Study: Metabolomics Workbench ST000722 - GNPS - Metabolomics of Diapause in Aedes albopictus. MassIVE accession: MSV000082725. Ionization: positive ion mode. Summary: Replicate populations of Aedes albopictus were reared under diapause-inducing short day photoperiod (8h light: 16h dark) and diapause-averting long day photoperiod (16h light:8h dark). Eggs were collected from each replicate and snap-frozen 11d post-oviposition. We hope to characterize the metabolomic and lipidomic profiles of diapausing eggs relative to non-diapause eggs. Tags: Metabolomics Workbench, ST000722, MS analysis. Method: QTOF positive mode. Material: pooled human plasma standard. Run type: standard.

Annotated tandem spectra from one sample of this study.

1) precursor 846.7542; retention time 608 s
++++ (>50%) at m/z 549.486 [C35H65O4+] 573.485 [C37H65O4+] 601.516 [C39H69O4+] 547.470 [C35H63O4+] 575.501 [C37H67O4+] 846.752 [C53H100NO6+ precursor] 829.726 [C53H97O6+].
++ (5-20%) at m/z 263.237 [C18H31O+] 603.530 811.718 [C53H95O5+] 844.056 577.515.
+ (<5%) at m/z 237.222 [C16H29O+] 313.274 [C19H37O3+] 245.227 265.253 311.259 339.290.
-> triacylglycerol; TG 50:3; C53H96O6; [M+NH4]+.

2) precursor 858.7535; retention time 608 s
++++ (>50%) at m/z 858.752 [C54H100NO6+ precursor].
++ (5-20%) at m/z 561.488 [C36H65O4+] 601.518 [C39H69O4+] 563.502 [C36H67O4+] 599.502 [C39H67O4+] 841.727 [C54H97O6+] 559.471 [C36H63O4+] 585.488 [C38H65O4+] 840.813 537.486 [C34H65O4+] 573.487 [C37H65O4+].
+ (<5%) at m/z 603.530 587.503 [C38H67O4+] 575.502 [C37H67O4+] 577.518 [C37H69O4+] 823.715 [C54H95O5+] 339.289 [C21H39O3+] 571.471 [C37H63O4+].
-> [M+NH4]+ of TG 51:4, C54H96O6 (rule-based lipid annotation).

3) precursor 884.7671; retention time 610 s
++++ (>50%) at m/z 884.769 [C56H102NO6+ precursor].
++ (5-20%) at m/z 587.501 [C38H67O4+] 589.516 867.742 [C56H99O6+] 866.829 599.501 [C39H67O4+] 597.485 [C39H65O4+] 563.499 585.490 [C38H65O4+].
+ (<5%) at m/z 625.521 [C41H69O4+] 601.517 [C39H69O4+] 611.500 [C40H67O4+] 575.503 [C37H67O4+] 561.486 [C36H65O4+] 849.738 603.532 [C39H71O4+] 264.267 586.592 [C40H76NO+].
-> Level 3: TG 53:5 | C56H98O6 | [M+NH4]+.

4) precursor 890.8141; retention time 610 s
++++ (>50%) at m/z 890.802.
+++ (20-50%) at m/z 579.532 [C37H71O4+].
++ (5-20%) at m/z 577.514 88.113 873.750.
+ (<5%) at m/z 575.501 [C37H67O4+] 603.534 [C39H71O4+] 586.591 [C40H76NO+] 264.269 [C18H34N+] 605.549 [C39H73O4+] 617.521 855.740 591.496 549.492 872.859 589.489.
-> The ion is C56H108NO6+. Likely class: Glycerolipids. Confidence 0.98.

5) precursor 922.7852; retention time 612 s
++++ (>50%) at m/z 922.783 [C59H104NO6+ precursor] 601.517 [C39H69O4+].
+++ (20-50%) at m/z 905.759 [C59H101O6+] 575.502 [C37H67O4+] 623.502 [C41H67O4+] 625.517 [C41H69O4+] 603.532 [C39H71O4+].
++ (5-20%) at m/z 649.518 [C43H69O4+] 577.516 [C37H69O4+] 339.289 [C21H39O3+] 287.236 [C20H31O+].
+ (<5%) at m/z 599.502 [C39H67O4+] 337.274 [C21H37O3+] 313.261 621.490 [C41H65O4+] 269.227 [C20H29+] 887.746 [C59H99O5+] 627.530.
-> triacylglycerol; TG 56:7; C59H100O6; [M+NH4]+.

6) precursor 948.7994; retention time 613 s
++++ (>50%) at m/z 948.800 [C61H106NO6+ precursor].
++ (5-20%) at m/z 931.773 [C61H103O6+] 601.519 [C39H69O4+] 651.532 [C43H71O4+] 649.519 [C43H69O4+] 575.503 [C37H67O4+] 627.534 [C41H71O4+] 675.532 [C45H71O4+].
+ (<5%) at m/z 625.519 [C41H69O4+] 599.503 [C39H67O4+] 313.258 653.549 [C43H73O4+] 339.286 623.502 [C41H67O4+] 603.531 [C39H71O4+] 629.552 913.761 [C61H101O5+] 945.772.
-> Lipid: TG 58:8 (C61H102O6, [M+NH4]+).

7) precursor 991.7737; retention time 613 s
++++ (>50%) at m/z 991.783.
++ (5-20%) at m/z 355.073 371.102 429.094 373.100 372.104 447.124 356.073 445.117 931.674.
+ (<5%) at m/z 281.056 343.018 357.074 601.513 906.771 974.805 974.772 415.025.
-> Not annotated.

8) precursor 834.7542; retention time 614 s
++++ (>50%) at m/z 834.751 [C52H100NO6+ precursor] 561.486 [C36H65O4+] 537.486 [C34H65O4+] 575.501 [C37H67O4+].
+++ (20-50%) at m/z 535.471 [C34H63O4+] 563.502 [C36H67O4+] 549.487 [C35H65O4+].
++ (5-20%) at m/z 589.517 [C38H69O4+] 547.470 [C35H63O4+] 577.516 [C37H69O4+].
+ (<5%) at m/z 817.726 [C52H97O6+] 603.535 [C39H71O4+] 263.236 591.531 551.501 832.092.
-> triacylglycerol; TG 49:2; C52H96O6; [M+NH4]+.
